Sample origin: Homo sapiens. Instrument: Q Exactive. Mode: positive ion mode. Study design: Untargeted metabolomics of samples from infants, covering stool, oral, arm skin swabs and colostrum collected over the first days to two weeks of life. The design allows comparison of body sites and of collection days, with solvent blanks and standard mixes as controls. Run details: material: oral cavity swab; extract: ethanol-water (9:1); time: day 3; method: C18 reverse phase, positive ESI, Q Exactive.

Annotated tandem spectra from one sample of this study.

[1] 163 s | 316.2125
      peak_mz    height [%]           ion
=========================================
      281.174           100 C16H25O4+ (H2O + NH3 lost)
      127.112            84     C8H15O+
      155.107            68    C9H15O2+
      263.164            51 C16H23O3+ (2 H2O + NH3 lost)
      149.060            45     C9H9O2+
      245.153            44 C16H21O2+ (H9NO3 lost)
      195.101            42
      177.091            37
       71.049            27      C4H7O+
       99.044            21     C5H7O2+
C16H30NO5+; most likely C16H26O5 as [M+NH4]+. No structure assigned. (p = 0.98)

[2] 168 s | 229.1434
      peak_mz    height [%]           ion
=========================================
      109.101           100      C8H13+
       67.055            58       C5H7+
      229.143            37   precursor
      173.117            25 C9H17O3+ (C3H4O lost)
       57.034            13      C3H5O+
      155.107            12 C9H15O2+ (C3H6O2 lost)
      110.104            11
       81.070             9       C6H9+
      119.086             9      C9H11+
       95.085             8      C7H11+
C12H21O4+; most likely C12H20O4 as [M+H]+. No structure assigned. (p = 0.96)

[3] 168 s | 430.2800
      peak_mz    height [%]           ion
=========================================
      125.096           100
       99.044            74     C5H7O2+
      107.086            67      C8H11+
      377.232            64 C22H33O5+ (2 H2O + NH3 lost)
       81.070            52       C6H9+
      127.112            52     C8H15O+
      127.075            51    C7H11O2+
      133.101            46
      167.107            44   C10H15O2+
       93.070            43       C7H9+
C22H40NO7+; most likely C22H36O7 as [M+NH4]+. No structure assigned. (p = 0.99)

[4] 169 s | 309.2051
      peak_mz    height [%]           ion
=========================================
       99.044           100     C5H7O2+
      291.194            72 C18H27O3+ (H2O lost)
      125.096            47
      123.080            44
      107.085            41      C8H11+
      273.185            41 C18H25O2+ (2 H2O lost)
      163.112            40    C11H15O+
      109.065            37      C7H9O+
       71.049            36      C4H7O+
      165.091            35   C10H13O2+
The ion is C18H29O4+. (p = 1.00)

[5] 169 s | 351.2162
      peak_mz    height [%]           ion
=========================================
      351.215           100   precursor
      293.174            55 C17H25O4+ (C3H6O lost)
      209.117            47   C12H17O3+
      183.102            46   C10H15O3+
       99.044            43     C5H7O2+
      149.096            28
      333.205            28 C20H29O4+ (H2O lost)
      107.085            26      C8H11+
      123.080            24
       93.070            22       C7H9+
The ion is C20H31O5+. (p = 1.00)

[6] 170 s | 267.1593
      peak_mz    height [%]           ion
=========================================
      249.148           100 C15H21O3+ (H2O lost)
       99.044            96     C5H7O2+
      127.112            93     C8H15O+
      209.117            86 C12H17O3+ (C3H6O lost)
      267.158            83   precursor
      121.101            75
      231.138            69 C15H19O2+ (2 H2O lost)
       97.065            69      C6H9O+
      155.107            67    C9H15O2+
      109.065            65      C7H9O+
The ion is C15H23O4+. (p = 1.00)

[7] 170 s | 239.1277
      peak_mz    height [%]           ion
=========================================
      105.033           100      C7H5O+
      163.075            86 C10H11O2+ (C3H8O2 lost)
      164.079            11
      106.037             8
       59.050             3
       95.049             3
       86.060             2
      220.133             2
      192.138             2
      107.085             2
C13H19O4+; most likely C13H18O4 as [M+H]+. No structure assigned. Likely class: Benzene and substituted derivatives. (p = 0.96)

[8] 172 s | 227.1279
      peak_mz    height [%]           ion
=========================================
      227.128           100   precursor
      109.101            72      C8H13+
      125.096            68
      123.080            46
       97.101            43      C7H13+
      151.112            37 C10H15O+ (C2H4O3 lost)
      107.085            35      C8H11+
       99.044            33     C5H7O2+
      209.154            32
       99.080            32     C6H11O+
The ion is C12H19O4+. (p = 1.00)

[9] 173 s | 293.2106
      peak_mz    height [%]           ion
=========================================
       99.044           100     C5H7O2+
      109.065            85      C7H9O+
      107.086            84      C8H11+
       81.070            76       C6H9+
      123.080            75
      149.096            72
      183.102            68   C10H15O3+
      127.112            68     C8H15O+
       95.085            65      C7H11+
       93.070            60       C7H9+
The ion is C18H29O3+. (p = 1.00)

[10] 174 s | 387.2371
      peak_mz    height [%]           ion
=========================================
      125.096           100
       97.101            87      C7H13+
      189.112            47    C9H17O4+
       55.055            37       C4H7+
      107.086            30      C8H11+
       83.086            30      C6H11+
      387.238            25   precursor
       79.054            22       C6H7+
      351.217            17 C20H31O5+ (2 H2O lost)
       81.070            14       C6H9+
The ion is C20H35O7+. (p = 1.00)

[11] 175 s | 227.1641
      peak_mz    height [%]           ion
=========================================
      109.101           100      C8H13+
      125.096            74
      151.112            57 C10H15O+ (C3H8O2 lost)
      123.080            54
      107.085            45      C8H11+
      209.154            44 C13H21O2+ (H2O lost)
       85.065            36      C5H9O+
       99.044            34     C5H7O2+
      127.112            34     C8H15O+
       71.049            32      C4H7O+
C13H23O3+; most likely C13H22O3 as [M+H]+. No structure assigned. (p = 0.83)

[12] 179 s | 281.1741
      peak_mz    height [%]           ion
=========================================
      247.133           100 C15H19O3+ (CH6O lost)
      123.080            61
      263.164            59 C16H23O3+ (H2O lost)
       95.086            57      C7H11+
      119.086            53      C9H11+
      109.065            52      C7H9O+
       93.070            50       C7H9+
       81.070            50       C6H9+
      281.173            48   precursor
      107.086            48      C8H11+
The ion is C16H25O4+. (p = 1.00)

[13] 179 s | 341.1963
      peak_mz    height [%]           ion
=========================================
      125.096           100
       97.065           100      C6H9O+
      107.085            97      C8H11+
      153.091            97
       95.085            90      C7H11+
       99.044            85     C5H7O2+
       93.070            83       C7H9+
      109.065            79      C7H9O+
      123.080            77
       81.070            76       C6H9+
The ion is C18H29O6+. (p = 0.95)

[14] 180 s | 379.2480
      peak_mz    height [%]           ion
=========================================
      209.117           100   C12H17O3+
      127.112            88     C8H15O+
      153.091            82
      125.096            80
      107.085            74      C8H11+
       95.085            66      C7H11+
      155.107            62    C9H15O2+
      109.065            60      C7H9O+
       99.044            59     C5H7O2+
      109.101            58      C8H13+
C22H35O5+; most likely C22H34O5 as [M+H]+. No structure assigned. (p = 0.82)

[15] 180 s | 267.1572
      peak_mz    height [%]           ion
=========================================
      267.157           100   precursor
      209.117            18 C12H17O3+ (C3H6O lost)
      249.148            18 C15H21O3+ (H2O lost)
       99.044            17     C5H7O2+
      121.101            17
       95.086            13      C7H11+
      107.086            13      C8H11+
      111.080            13     C7H11O+
      123.080            12
       93.070            12       C7H9+
The ion is C15H23O4+. (p = 1.00)

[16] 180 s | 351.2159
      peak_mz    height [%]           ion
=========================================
      351.215           100   precursor
       99.044            38     C5H7O2+
       95.086            31      C7H11+
      109.065            30      C7H9O+
      123.080            30
      107.086            30      C8H11+
      125.096            28
       93.070            26       C7H9+
      111.080            24     C7H11O+
      101.060            24     C5H9O2+
C20H31O5+; most likely C20H30O5 as [M+H]+. No structure assigned. (p = 0.79)

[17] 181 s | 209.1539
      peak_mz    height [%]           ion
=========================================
       99.044           100     C5H7O2+
      123.080            97
      151.112            85 C10H15O+ (C3H6O lost)
      133.101            80
      107.085            78      C8H11+
       93.070            68       C7H9+
      109.101            67      C8H13+
      121.101            65
      191.143            64 C13H19O+ (H2O lost)
       71.049            59      C4H7O+
The ion is C13H21O2+. (p = 1.00)

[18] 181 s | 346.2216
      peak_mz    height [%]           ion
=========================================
      123.080           100
      141.091            80    C8H13O2+
       97.065            37      C6H9O+
       95.085            36      C7H11+
       81.070            19       C6H9+
      329.196            18 C17H29O6+ (NH3 lost)
      125.096            15
      151.075            15    C9H11O2+
      311.185            12 C17H27O5+ (H2O + NH3 lost)
      107.085            11      C8H11+
C17H32NO6+; most likely C17H28O6 as [M+NH4]+. No structure assigned. (p = 0.92)

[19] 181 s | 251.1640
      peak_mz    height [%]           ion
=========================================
       93.070           100       C7H9+
      169.122            90 C10H17O2+ (C5H6O lost)
      133.101            86
      125.096            59
      123.080            58
      151.112            54    C10H15O+
      251.164            54   precursor
      111.080            54     C7H11O+
       85.065            51      C5H9O+
      107.085            47      C8H11+
The ion is C15H23O3+. (p = 1.00)

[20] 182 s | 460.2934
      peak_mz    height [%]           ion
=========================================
       59.050           100      C3H7O+
      125.096            49
       99.044            45     C5H7O2+
      107.086            39      C8H11+
       71.049            32      C4H7O+
       83.049            31      C5H7O+
      123.080            31
       95.085            31      C7H11+
      109.065            29      C7H9O+
       93.070            28       C7H9+
C23H42NO8+; most likely C23H38O8 as [M+NH4]+. No structure assigned. (p = 0.96)
